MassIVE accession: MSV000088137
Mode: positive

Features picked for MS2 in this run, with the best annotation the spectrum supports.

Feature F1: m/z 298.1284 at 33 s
91.0552,6 "C7H7+"; 120.0819,30 "C8H10N+ (C6H10O6 lost)"; 131.0590,11; 132.0820,15; 144.0811,10 "C10H10N+ (C4H10O6 lost)"; 162.0915,7 "C10H12NO+ (C4H8O5 lost)"; 166.0864,14 "C9H12NO2+ (C5H8O4 lost)"; 178.0865,7 "C10H12NO2+ (C4H8O4 lost)"; 198.0918,8 "C13H12NO+ (CH8O5 lost)"; 216.1021,9 "C13H14NO2+ (CH6O4 lost)"; 234.1125,69 "C13H16NO3+ (CH2O2 + H2O lost)"; 235.1162,11; 252.1231,21 "C13H18NO4+ (CH2O2 lost)"; 262.1074,51 "C14H16NO4+ (2 H2O lost)"; 263.1112,8; 280.1180,100 "C14H18NO5+ (H2O lost)"; 281.1219,18; 298.1283,17 "precursor"
Annotation: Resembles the [M+H]+ spectrum of a known compound (O=CC(NC(Cc1ccccc1)C(=O)O)C(O)C(O)C(O)CO, m/z 328.1391); the precursor differs by -CH2O. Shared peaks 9, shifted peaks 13. Formula C14H19NO6, [M+H]+. The formula is firmer than the structure.

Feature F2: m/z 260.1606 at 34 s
83.0606,12 "C4H7N2+ (C7H15NO4 lost)"; 84.0445,46 "C4H6NO+ (C7H16N2O3 lost)"; 84.0809,5 "C5H10N+ (C6H12N2O4 lost)"; 86.0965,63 "C5H12N+ (C6H10N2O4 lost)"; 96.0444,27 "C5H6NO+ (C6H16N2O3 lost)"; 102.0551,9 "C4H8NO2+ (C7H14N2O2 lost)"; 119.0495,7 "C8H7O+ (C3H15N3O3 lost)"; 123.0442,13 "C7H7O2+ (C4H15N3O2 lost)"; 129.0661,32 "C5H9N2O2+ (C6H13NO2 lost)"; 132.1022,43 "C6H14NO2+ (C5H8N2O2 lost)"; 143.1182,9 "C7H15N2O+ (C4H7NO3 lost)"; 147.0443,8; 165.0548,12; 197.1290,100 "C10H17N2O2+ (CH5NO2 lost)"; 198.1325,8; 214.1440,6; 242.1499,29 "C11H20N3O3+ (H2O lost)"; 243.1341,46 "C11H19N2O4+ (NH3 lost)"
Annotation: C11H22N3O4+; most likely C11H21N3O4 as [M+H]+. No structure assigned. Likely class: Carboxylic acids and derivatives. Estimated probability 0.96.
Structure candidates for C11H21N3O4 [M+H]+, most likely first: Gln-Ile, CCC(C)C(NC(=O)C(N)CCC(N)=O)C(=O)O 0.10 | Gln-Leu, CC(C)CC(NC(=O)C(N)CCC(N)=O)C(=O)O 0.06 | none of these 0.84

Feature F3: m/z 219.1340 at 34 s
60.0448,35 "C2H6NO+ (C7H13NO3 lost)"; 72.0447,9 "C3H6NO+ (C6H13NO3 lost)"; 85.0649,7 "C5H9O+ (C4H10N2O3 lost)"; 86.0965,23 "C5H12N+ (C4H7NO4 lost)"; 90.0550,100 "C3H8NO2+ (C6H11NO2 lost)"; 95.0604,4 "C5H7N2+ (C4H12O4 lost)"; 98.0237,7 "C4H4NO2+ (C5H15NO2 lost)"; 103.0754,8 "C5H11O2+ (C4H8N2O2 lost)"; 116.0344,17 "C4H6NO3+ (C5H13NO lost)"; 124.0760,11 "C7H10NO+ (C2H9NO3 lost)"; 132.1022,31 "C6H14NO2+ (C3H5NO2 lost)"; 142.0866,6 "C7H12NO2+ (C2H7NO2 lost)"; 173.1288,19 "C8H17N2O2+ (CH2O2 lost)"; 174.1127,4 "C8H16NO3+ (CH3NO lost)"; 176.1185,7; 184.0972,26 "C9H14NO3+ (H2O + NH3 lost)"; 202.1078,36 "C9H16NO4+ (NH3 lost)"; 219.1337,7 "precursor"
Annotation: C9H19N2O4+; most likely C9H18N2O4 as [M+H]+. No structure assigned. Estimated probability 0.96.
Structure candidates for C9H18N2O4 [M+H]+, most likely first: Pantothenamide, CC(C)(CO)C(O)C(=O)NCCC(N)=O 0.47 | CC(C)(CN)C(O)C(=O)NCCC(=O)O 0.04 | none of these 0.49

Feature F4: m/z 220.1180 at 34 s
60.0448,10; 72.0447,8 "C3H6NO+ (C6H12O4 lost)"; 85.0649,7 "C5H9O+ (C4H9NO4 lost)"; 86.0965,8 "C5H12N+ (C4H6O5 lost)"; 90.0550,100 "C3H8NO2+ (C6H10O3 lost)"; 98.0237,7 "C4H4NO2+ (C5H14O3 lost)"; 103.0755,7 "C5H11O2+ (C4H7NO3 lost)"; 116.0344,16 "C4H6NO3+ (C5H12O2 lost)"; 124.0760,10 "C7H10NO+ (C2H8O4 lost)"; 132.1022,10; 142.0865,6 "C7H12NO2+ (C2H6O3 lost)"; 173.1287,5; 184.0972,22 "C9H14NO3+ (2 H2O lost)"; 202.1079,34 "C9H16NO4+ (H2O lost)"; 220.1180,37 "precursor"
Annotation: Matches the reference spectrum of pantothenic acid. Formula C9H17NO5, ion [M+H]+, structure CC(C)(CO)C(O)C(=O)NCCC(=O)O.

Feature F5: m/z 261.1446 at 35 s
83.0605,7 "C4H7N2+ (C7H14O5 lost)"; 84.0445,49 "C4H6NO+ (C7H15NO4 lost)"; 86.0965,59 "C5H12N+ (C6H9NO5 lost)"; 96.0445,7 "C5H6NO+ (C6H15NO4 lost)"; 102.0551,9 "C4H8NO2+ (C7H13NO3 lost)"; 129.0661,23 "C5H9N2O2+ (C6H12O3 lost)"; 132.1022,40 "C6H14NO2+ (C5H7NO3 lost)"; 143.1182,7 "C7H15N2O+ (C4H6O4 lost)"; 197.1290,100 "C10H17N2O2+ (CH2O2 + H2O lost)"; 198.1323,13; 225.1236,5 "C11H17N2O3+ (2 H2O lost)"; 242.1499,16; 243.1340,47 "C11H19N2O4+ (H2O lost)"; 244.1376,6
Annotation: C11H21N2O5+; most likely C11H20N2O5 as [M+H]+. No structure assigned. Likely class: Carboxylic acids and derivatives. Estimated probability 0.97.
Structure candidates for C11H20N2O5 [M+H]+, most likely first: glutamylisoleucine, CCC(C)C(NC(=O)C(N)CCC(=O)O)C(=O)O 0.43 | Glu-Leu, CC(C)CC(NC(=O)C(N)CCC(=O)O)C(=O)O 0.03 | gamma-Glu-Ile, CCC(C)C(NC(=O)CCC(N)C(=O)O)C(=O)O 0.03 | none of these 0.51

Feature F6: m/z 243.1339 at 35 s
70.0654,32 "C4H8N+ (C7H11NO4 lost)"; 81.0337,13 "C5H5O+ (C6H14N2O3 lost)"; 84.0445,72 "C4H6NO+ (C7H13NO3 lost)"; 84.0809,12 "C5H10N+ (C6H9NO4 lost)"; 86.0965,100 "C5H12N+ (C6H7NO4 lost)"; 100.0758,13 "C5H10NO+ (C6H9NO3 lost)"; 100.1121,39 "C6H14N+ (C5H5NO4 lost)"; 121.0650,25 "C8H9O+ (C3H10N2O3 lost)"; 129.0661,38 "C5H9N2O2+ (C6H10O2 lost)"; 132.1022,34 "C6H14NO2+ (C5H5NO2 lost)"; 154.0865,14 "C8H12NO2+ (C3H7NO2 lost)"; 197.1290,82 "C10H17N2O2+ (CH2O2 lost)"; 198.1131,13 "C10H16NO3+ (CH3NO lost)"; 198.1325,12; 200.0920,19 "C9H14NO4+ (C2H5N lost)"; 224.0919,14; 225.1237,33 "C11H17N2O3+ (H2O lost)"; 243.1333,44 "precursor"
Annotation: Composition C11H19N2O4+; not identified further. Estimated probability 1.00.

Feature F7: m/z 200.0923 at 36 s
84.0445,5 "C4H6NO+ (C5H8O3 lost)"; 86.0601,15 "C4H8NO+ (C5H6O3 lost)"; 99.0441,21 "C5H7O2+ (C4H7NO2 lost)"; 104.0707,5 "C4H10NO2+ (C5H4O2 lost)"; 121.0651,4 "C8H9O+ (CH5NO3 lost)"; 126.0916,16 "C7H12NO+ (C2H2O3 lost)"; 128.9510,9; 130.0502,5 "C5H8NO3+ (C4H6O lost)"; 136.0762,4 "C8H10NO+ (CH2O2 + H2O lost)"; 137.0601,5 "C8H9O2+ (CH5NO2 lost)"; 154.0864,100 "C8H12NO2+ (CH2O2 lost)"; 155.0703,7 "C8H11O3+ (CH3NO lost)"; 155.0897,9; 156.1020,6 "C8H14NO2+ (CO2 lost)"; 182.0816,17 "C9H12NO3+ (H2O lost)"; 200.0922,21 "precursor"
Annotation: Tentative composition C9H14NO4+. Estimated probability 0.89.

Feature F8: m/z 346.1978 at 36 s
70.0655,22 "C4H8N+"; 72.0811,24 "C4H10N+"; 84.0811,18 "C5H10N+"; 86.0966,44 "C5H12N+"; 116.0708,34 "C5H10NO2+"; 128.0709,35 "C6H10NO2+"; 140.0710,15 "C7H10NO2+"; 150.0916,25 "C9H12NO+ (C6H16N2O5 lost)"; 185.1652,13 "C10H21N2O+ (C5H7NO5 lost)"; 186.1129,100 "C9H16NO3+ (C6H12N2O3 lost)"; 201.1239,41 "C9H17N2O3+ (C6H11NO3 lost)"; 204.1231,24 "C9H18NO4+ (C6H10N2O2 lost)"; 227.1027,11 "C10H15N2O4+ (C5H13NO2 lost)"; 283.1289,78 "C13H19N2O5+ (C2H9NO lost)"; 293.1497,46 "C15H21N2O4+ (2 H2O + NH3 lost)"; 301.1397,66 "C13H21N2O6+ (C2H7N lost)"; 311.1602,27 "C15H23N2O5+ (H2O + NH3 lost)"; 329.1708,22 "C15H25N2O6+ (NH3 lost)"
Annotation: Composition C15H28N3O6+; not identified further. Estimated probability 0.91.

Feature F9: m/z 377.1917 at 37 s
72.0812,15 "C4H10N+"; 85.0286,8 "C4H5O2+"; 116.0708,49 "C5H10NO2+"; 137.0601,28 "C8H9O2+"; 150.0915,25 "C9H12NO+"; 180.1025,12 "C10H14NO2+ (C6H15NO6 lost)"; 196.0977,8 "C10H14NO3+ (C6H15NO5 lost)"; 198.1134,15 "C10H16NO3+ (C6H13NO5 lost)"; 215.1392,25 "C10H19N2O3+ (C6H10O5 lost)"; 216.1232,83 "C10H18NO4+ (C6H11NO4 lost)"; 217.1271,10; 242.1030,9 "C11H16NO5+ (C5H13NO3 lost)"; 293.1497,100 "C15H21N2O4+ (CH8O4 lost)"; 294.1540,18; 323.1611,11 "C16H23N2O5+ (3 H2O lost)"; 341.1710,100 "C16H25N2O6+ (2 H2O lost)"; 342.1744,26; 359.1817,21 "C16H27N2O7+ (H2O lost)"
Annotation: C16H29N2O8+; most likely C16H28N2O8 as [M+H]+. No structure assigned. Likely class: Carboxylic acids and derivatives. Estimated probability 0.88.
Structure candidates for C16H28N2O8 [M+H]+, most likely first: CC(C)C(NCC(=O)C(O)C(O)C(O)CO)C(=O)N1CCCC1C(=O)O (in silico) 0.09 | CC(C)C(NCC1(O)OC(CO)C(O)C1O)C(=O)N1CCCC1C(=O)O (in silico) 0.05 | none of these 0.86

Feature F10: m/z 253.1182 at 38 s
70.0654,18 "C4H8N+ (C8H9NO4 lost)"; 87.0441,13 "C4H7O2+ (C8H10N2O2 lost)"; 96.0444,20 "C5H6NO+ (C7H11NO3 lost)"; 101.0599,14 "C5H9O2+ (C7H8N2O2 lost)"; 118.0864,10 "C5H12NO2+ (C7H5NO2 lost)"; 122.0967,9 "C8H12N+ (C4H5NO4 lost)"; 137.0602,15 "C8H9O2+ (C4H8N2O2 lost)"; 154.0500,9 "C7H8NO3+ (C5H9NO lost)"; 162.0916,13 "C10H12NO+ (C2H5NO3 lost)"; 166.0865,13 "C9H12NO2+ (C3H5NO2 lost)"; 190.0865,8 "C11H12NO2+ (CH5NO2 lost)"; 207.1129,31 "C11H15N2O2+ (CH2O2 lost)"; 208.0972,12 "C11H14NO3+ (CH3NO lost)"; 219.1130,8; 236.0919,15 "C12H14NO4+ (NH3 lost)"; 236.1031,10; 237.1234,9; 253.1183,100 "precursor"
Annotation: C12H17N2O4+; most likely C12H16N2O4 as [M+H]+. No structure assigned. Estimated probability 0.78.

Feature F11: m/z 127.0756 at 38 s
57.0340,15 "C3H5O+ (C4H6O lost)"; 69.0338,13 "C4H5O+ (C3H6O lost)"; 71.0494,15 "C4H7O+ (C3H4O lost)"; 79.0544,21 "C6H7+ (CH4O2 lost)"; 81.0337,27 "C5H5O+ (C2H6O lost)"; 81.0700,73 "C6H9+ (CH2O2 lost)"; 82.0653,28; 83.0493,13 "C5H7O+ (C2H4O lost)"; 84.0446,10; 84.9598,20; 85.0285,100 "C4H5O2+ (C3H6 lost)"; 85.0649,15 "C5H9O+ (C2H2O lost)"; 86.9928,12; 100.0244,23; 105.0034,18; 109.0286,21; 109.0649,20 "C7H9O+ (H2O lost)"; 127.0756,48 "precursor"
Annotation: Composition C7H11O2+; not identified further. Estimated probability 1.00.

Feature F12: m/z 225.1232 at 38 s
55.0543,16 "C4H7+ (C7H10N2O3 lost)"; 70.0650,10 "C4H8N+ (C7H9NO3 lost)"; 82.0647,8 "C5H8N+ (C6H9NO3 lost)"; 84.0440,11 "C4H6NO+ (C7H11NO2 lost)"; 101.0598,24 "C5H9O2+ (C6H8N2O lost)"; 107.0605,7 "C6H7N2+ (C5H10O3 lost)"; 116.0708,15 "C5H10NO2+ (C6H7NO lost)"; 124.0759,5 "C7H10NO+ (C4H7NO2 lost)"; 125.0713,6 "C6H9N2O+ (C5H8O2 lost)"; 126.0552,35 "C6H8NO2+ (C5H9NO lost)"; 180.0658,20 "C9H10NO3+ (C2H7N lost)"; 189.1027,9 "C11H13N2O+ (2 H2O lost)"; 190.0976,6; 207.1131,100 "C11H15N2O2+ (H2O lost)"; 208.0610,6; 208.0976,8 "C11H14NO3+ (NH3 lost)"; 208.1167,12; 225.1231,28 "precursor"
Annotation: Composition C11H17N2O3+; not identified further. Estimated probability 0.99. Possibly an in-source product of F6.

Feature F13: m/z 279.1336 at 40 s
70.0655,15 "C4H8N+"; 72.0812,6 "C4H10N+"; 91.0542,5 "C7H7+ (C7H12N2O4 lost)"; 114.0550,5 "C5H8NO2+ (C9H11NO2 lost)"; 116.0708,93 "C5H10NO2+ (C9H9NO2 lost)"; 120.0811,6 "C8H10N+ (C6H9NO4 lost)"; 136.0761,100 "C8H10NO+ (C6H9NO3 lost)"; 137.0794,7; 149.0233,4; 176.0707,4 "C10H10NO2+ (C4H9NO2 lost)"; 234.1127,7 "C13H16NO3+ (CH3NO lost)"; 261.1234,32; 262.1074,7 "C14H16NO4+ (NH3 lost)"; 262.1273,7; 279.1337,43 "precursor"
Annotation: Formula C14H18N2O4, ion [M+H]+. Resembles tyrosyl-proline (c1(CC(N)C(=O)N2CCCC2C(=O)O)ccc(O)cc1) but not peak for peak; possibly an isomer.

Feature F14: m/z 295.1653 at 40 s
55.0548,3 "C4H7+"; 70.0654,6 "C4H8N+"; 81.0337,6 "C5H5O+"; 84.0809,29 "C5H10N+"; 86.0966,7 "C5H12N+"; 88.0757,5 "C4H10NO+"; 96.0445,12 "C5H6NO+ (C10H17NO3 lost)"; 99.0441,3 "C5H7O2+ (C10H16N2O2 lost)"; 101.0599,5 "C5H9O2+ (C10H14N2O2 lost)"; 115.0367,4; 130.0866,35 "C6H12NO2+ (C9H11NO2 lost)"; 138.1281,4 "C9H16N+ (C6H7NO4 lost)"; 179.0818,6 "C9H11N2O2+ (C6H12O2 lost)"; 200.1286,5 "C10H18NO3+ (C5H5NO lost)"; 205.0498,5; 207.1130,4 "C11H15N2O2+ (C4H8O2 lost)"; 225.1237,5 "C11H17N2O3+ (C4H6O lost)"; 295.1653,100 "precursor"
Annotation: Composition C15H23N2O4+; not identified further. Estimated probability 0.92.

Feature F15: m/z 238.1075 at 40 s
89.0599,6 "C4H9O2+ (C8H7NO2 lost)"; 109.0761,7; 122.0604,5 "C7H8NO+ (C5H8O3 lost)"; 148.0761,6 "C9H10NO+ (C3H6O3 lost)"; 192.1023,100 "C11H14NO2+ (CH2O2 lost)"; 193.1058,12; 193.9306,7; 215.9121,4; 220.0970,34 "C12H14NO3+ (H2O lost)"; 220.1444,6; 221.1012,5; 221.1284,5; 238.1072,56 "precursor"
Annotation: C12H16NO4+; most likely C12H15NO4 as [M+H]+. No structure assigned. Estimated probability 0.92.

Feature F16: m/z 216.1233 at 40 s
72.0447,7 "C3H6NO+ (C7H12O3 lost)"; 81.0701,60 "C6H9+ (C4H9NO4 lost)"; 90.0550,100 "C3H8NO2+ (C7H10O2 lost)"; 109.0650,9 "C7H9O+ (C3H9NO3 lost)"; 127.0757,11 "C7H11O2+ (C3H7NO2 lost)"; 138.0918,6 "C8H12NO+ (C2H6O3 lost)"; 170.0814,6 "C8H12NO3+ (C2H6O lost)"; 180.1022,34 "C10H14NO2+ (2 H2O lost)"; 181.1055,5; 198.0769,4; 198.1130,67 "C10H16NO3+ (H2O lost)"; 199.1165,7; 216.1232,39 "precursor"
Annotation: Composition C10H18NO4+; not identified further. Estimated probability 1.00.

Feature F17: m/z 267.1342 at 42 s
70.0654,6 "C4H8N+ (C9H11NO4 lost)"; 81.0336,4 "C5H5O+ (C8H14N2O3 lost)"; 83.0493,4 "C5H7O+ (C8H12N2O3 lost)"; 84.0809,5 "C5H10N+ (C8H9NO4 lost)"; 87.0442,9 "C4H7O2+ (C9H12N2O2 lost)"; 88.0395,11 "C3H6NO2+ (C10H13NO2 lost)"; 90.0551,10 "C3H8NO2+ (C10H11NO2 lost)"; 96.0445,51 "C5H6NO+ (C8H13NO3 lost)"; 122.0716,7; 123.0443,11 "C7H7O2+ (C6H12N2O2 lost)"; 140.0710,4 "C7H10NO2+ (C6H9NO2 lost)"; 153.0408,8; 165.0546,8 "C9H9O3+ (C4H10N2O lost)"; 218.0815,4 "C12H12NO3+ (CH7NO lost)"; 250.0716,5; 250.1073,28 "C13H16NO4+ (NH3 lost)"; 251.1388,5; 267.1338,100 "precursor"
Annotation: C13H19N2O4+; most likely C13H18N2O4 as [M+H]+. No structure assigned. Estimated probability 0.73.

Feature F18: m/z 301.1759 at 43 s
70.0655,8 "C4H8N+"; 72.0811,9 "C4H10N+"; 84.0809,14 "C5H10N+"; 86.0966,20 "C5H12N+"; 101.0598,6 "C5H9O2+"; 126.0916,7 "C7H12NO+ (C7H13NO4 lost)"; 127.0393,7 "C6H7O3+ (C8H18N2O2 lost)"; 156.1020,6 "C8H14NO2+ (C6H11NO3 lost)"; 184.0971,8 "C9H14NO3+ (C5H11NO2 lost)"; 185.1651,7 "C10H21N2O+ (C4H4O4 lost)"; 188.0710,6 "C11H10NO2+ (C3H15NO3 lost)"; 213.1234,6 "C10H17N2O3+ (C4H8O2 lost)"; 223.1440,6 "C12H19N2O2+ (C2H6O3 lost)"; 247.1439,6 "C14H19N2O2+ (3 H2O lost)"; 255.1333,7; 257.1288,7; 283.1652,7 "C14H23N2O4+ (H2O lost)"; 301.1758,100 "precursor"
Annotation: Composition C14H25N2O5+; not identified further. Likely class: Carboxylic acids and derivatives. Estimated probability 0.99.

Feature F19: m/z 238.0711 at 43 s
164.0707,10 "C9H10NO2+ (C2H2O3 lost)"; 192.0659,100 "C10H10NO3+ (CH2O2 lost)"; 192.1022,26; 193.0695,12; 220.0969,10; 238.0710,41 "precursor"
Annotation: C11H12NO5+; most likely C11H11NO5 as [M+H]+. No structure assigned. Estimated probability 0.95.

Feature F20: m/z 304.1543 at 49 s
72.0811,12 "C4H10N+"; 159.1129,8; 199.0760,10 "C13H11O2+ (C4H11NO2 lost)"; 213.0916,12 "C14H13O2+ (C3H9NO2 lost)"; 242.1177,9 "C15H16NO2+ (C2H6O2 lost)"; 243.1023,6 "C15H15O3+ (C2H7NO lost)"; 268.1329,6 "C17H18NO2+ (2 H2O lost)"; 286.1439,100 "C17H20NO3+ (H2O lost)"; 287.1476,20; 304.1545,45 "precursor"
Annotation: C17H22NO4+; most likely C17H21NO4 as [M+H]+. No structure assigned. Estimated probability 0.96.
Structure candidates for C17H21NO4 [M+H]+, most likely first: nor-6-Oxycodol, COc1ccc2c3c1OC1C(O)CCC4(O)C(C2)NCCC314 0.38 | Hydromorphinol, CN1CCC23c4c5ccc(O)c4OC2C(O)CCC3(O)C1C5 0.11 | COc1ccc2c(c1O)C13CCNC(C2)C1(O)CCC(=O)C3 0.07 | none of these 0.44

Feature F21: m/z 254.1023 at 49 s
60.0448,9 "C2H6NO+ (C10H10O4 lost)"; 70.0654,9 "C4H8N+ (C8H8O5 lost)"; 84.0809,6 "C5H10N+ (C7H6O5 lost)"; 87.0442,100 "C4H7O2+ (C8H9NO3 lost)"; 88.0475,5; 113.0710,11; 115.0756,72 "C6H11O2+ (C6H5NO3 lost)"; 116.0790,6; 120.0811,9 "C8H10N+ (C4H6O5 lost)"; 125.0712,6; 140.0347,20 "C6H6NO3+ (C6H10O2 lost)"; 148.1122,8 "C10H14N+ (C2H2O5 lost)"; 160.0759,10 "C10H10NO+ (C2H6O4 lost)"; 166.0867,11 "C9H12NO2+ (C3H4O3 lost)"; 175.1233,8; 207.1132,5; 236.0913,5 "C12H14NO4+ (H2O lost)"; 254.1027,16 "precursor"
Annotation: C12H16NO5+; most likely C12H15NO5 as [M+H]+. No structure assigned. Estimated probability 0.87.

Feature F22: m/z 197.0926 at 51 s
69.0339,15 "C4H5O+ (C5H8N2O2 lost)"; 85.0285,91 "C4H5O2+ (C5H8N2O lost)"; 95.0492,16 "C6H7O+ (C3H6N2O2 lost)"; 97.0285,16 "C5H5O2+ (C4H8N2O lost)"; 99.0441,17 "C5H7O2+ (C4H6N2O lost)"; 109.0650,17 "C7H9O+ (C2H4N2O2 lost)"; 127.0392,55 "C6H7O3+ (C3H6N2 lost)"; 132.0447,100 "C8H6NO+ (CH7NO2 lost)"; 135.0806,17; 137.0601,37 "C8H9O2+ (CH4N2O lost)"; 139.0757,22 "C8H11O2+ (CH2N2O lost)"; 145.0498,44; 149.0712,21 "C8H9N2O+ (CH4O2 lost)"; 152.0709,15 "C8H10NO2+ (CH3NO lost)"; 161.0710,24 "C9H9N2O+ (2 H2O lost)"; 179.0818,98 "C9H11N2O2+ (H2O lost)"; 180.0481,24; 197.0926,50 "precursor"
Annotation: Ion C9H13N2O3+; neutral C9H12N2O3, RDBE 5; structure open.

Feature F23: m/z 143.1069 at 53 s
55.0547,15 "C4H7+ (C4H8O2 lost)"; 57.0704,10 "C4H9+ (C4H6O2 lost)"; 67.0546,4 "C5H7+ (C3H8O2 lost)"; 69.0338,8 "C4H5O+ (C4H10O lost)"; 71.0494,100 "C4H7O+ (C4H8O lost)"; 72.0528,5; 73.0650,14 "C4H9O+ (C4H6O lost)"; 79.0544,4 "C6H7+ (C2H8O2 lost)"; 81.0700,5 "C6H9+ (C2H6O2 lost)"; 83.0493,10 "C5H7O+ (C3H8O lost)"; 83.0857,13 "C6H11+ (C2H4O2 lost)"; 84.9598,13; 85.0649,55 "C5H9O+ (C3H6O lost)"; 97.1012,25 "C7H13+ (CH2O2 lost)"; 107.0856,62 "C8H11+ (2 H2O lost)"; 108.0890,6; 125.0963,41 "C8H13O+ (H2O lost)"; 143.1069,17 "precursor"
Annotation: Composition C8H15O2+; not identified further. Estimated probability 1.00.

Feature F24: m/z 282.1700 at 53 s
57.0703,1 "C4H9+"; 70.0654,2 "C4H8N+"; 71.0859,1 "C5H11+"; 84.0809,2 "C5H10N+ (C10H14O4 lost)"; 87.0442,15 "C4H7O2+ (C11H17NO2 lost)"; 89.0597,1; 134.0967,2 "C9H12N+ (C6H12O4 lost)"; 140.0708,2 "C7H10NO2+ (C8H14O2 lost)"; 165.1150,4 "C10H15NO+•"; 196.1337,28 "C11H18NO2+ (C4H6O2 lost)"; 197.1372,4; 209.1049,2; 220.1330,1 "C13H18NO2+ (C2H6O2 lost)"; 251.1517,1; 264.1232,1; 266.1381,2 "C14H20NO4+ (CH4 lost)"; 282.1700,100 "precursor"
Annotation: Composition C15H24NO4+; not identified further. Estimated probability 0.99.

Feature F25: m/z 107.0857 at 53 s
65.0390,8 "C5H5+ (C3H6 lost)"; 67.0546,4 "C5H7+ (C3H4 lost)"; 72.9374,4; 78.9972,4; 79.0544,99 "C6H7+ (C2H4 lost)"; 80.0497,6; 80.0577,6; 86.0065,8; 91.0543,100 "C7H7+ (CH4 lost)"; 92.0576,6; 95.0492,4; 97.0078,12; 105.0700,39; 107.0857,91 "precursor"
Annotation: Composition C8H11+; not identified further. Estimated probability 1.00.
Structure candidates for C8H12O [M+H-H2O]+, most likely first: 2,5-dimethylcyclohexa-2,4-dien-1-ol, CC1=CC=C(C)C(O)C1 0.07 | 1,5-dimethylcyclohexa-2,4-dien-1-ol, CC1=CC=CC(C)(O)C1 0.06 | 1,4-dimethylcyclohexa-2,4-dien-1-ol, CC1=CCC(C)(O)C=C1 0.05 | none of these 0.82

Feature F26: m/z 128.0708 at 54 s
55.0547,45 "C4H7+ (C2H3NO2 lost)"; 81.0701,35; 82.0139,15; 82.0653,52 "C5H8N+ (CH2O2 lost)"; 83.0493,29 "C5H7O+ (CH3NO lost)"; 84.0445,100 "C4H6NO+ (C2H4O lost)"; 84.0809,26 "C5H10N+ (CO2 lost)"; 86.9928,21; 97.0077,35; 100.0244,41; 100.0757,20 "C5H10NO+ (CO lost)"; 101.0599,18 "C5H9O2+ (HCN lost)"; 105.0035,35; 110.0090,14; 110.0602,15 "C6H8NO+ (H2O lost)"; 111.0443,13 "C6H7O2+ (NH3 lost)"; 118.0462,11; 128.0709,67 "precursor"
Annotation: Composition C6H10NO2+; not identified further. Estimated probability 0.99.

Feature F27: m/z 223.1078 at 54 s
120.0810,100 "C8H10N+ (C3H5NO3 lost)"; 121.0844,7; 137.9648,4; 155.9749,9; 156.9831,5; 166.0865,68 "C9H12NO2+ (C2H3NO lost)"; 167.0895,5; 172.9529,5; 177.1026,24 "C10H13N2O+ (CH2O2 lost)"; 177.9567,5; 183.1000,4; 200.9729,11; 206.0811,5 "C11H12NO3+ (NH3 lost)"; 223.1082,4 "precursor"
Annotation: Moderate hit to Glycyl-L-phenylalanine, NCC(=O)NC(Cc1ccccc1)C(=O)O; C11H14N2O3 as [M+H]+. The formula is firmer than the structure.

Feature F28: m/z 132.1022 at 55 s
69.0702,9 "C5H9+ (CH5NO2 lost)"; 72.9374,25; 86.0965,100 "C5H12N+ (CH2O2 lost)"; 87.0999,6; 90.9477,9; 113.9639,22; 122.0194,11; 132.1021,4 "precursor"
Annotation: C6H14NO2+; most likely C6H13NO2 as [M+H]+. No structure assigned. Likely class: Carboxylic acids and derivatives. Estimated probability 0.99.
Structure candidates for C6H13NO2 [M+H]+, most likely first: Leucine, CC(C)CC(N)C(=O)O 0.23 | Isoleucine, CCC(C)C(N)C(=O)O 0.12 | Norleucine, CCCCC(N)C(=O)O 0.05 | none of these 0.60

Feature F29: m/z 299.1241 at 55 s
70.0655,20 "C4H8N+"; 84.0808,12 "C5H10N+"; 87.0441,30 "C4H7O2+"; 89.0597,12 "C4H9O2+"; 152.0706,10 "C8H10NO2+ (C5H9NO4 lost)"; 176.0708,13 "C10H10NO2+ (C3H9NO4 lost)"; 178.0867,33 "C10H12NO2+ (C3H7NO4 lost)"; 194.0819,59 "C10H12NO3+ (C3H7NO3 lost)"; 203.0815,13 "C11H11N2O2+ (C2H8O4 lost)"; 204.0654,13 "C11H10NO3+ (C2H9NO3 lost)"; 221.0921,38 "C11H13N2O3+ (C2H6O3 lost)"; 222.0763,100 "C11H12NO4+ (C2H7NO2 lost)"; 223.0797,15; 236.0915,13 "C12H14NO4+ (CH5NO2 lost)"; 239.1029,31 "C11H15N2O4+ (C2H4O2 lost)"; 246.0764,56 "C13H12NO4+ (2 H2O + NH3 lost)"; 264.0867,72 "C13H14NO5+ (H2O + NH3 lost)"; 264.1341,15
Annotation: Composition C13H19N2O6+; not identified further. Estimated probability 0.94.
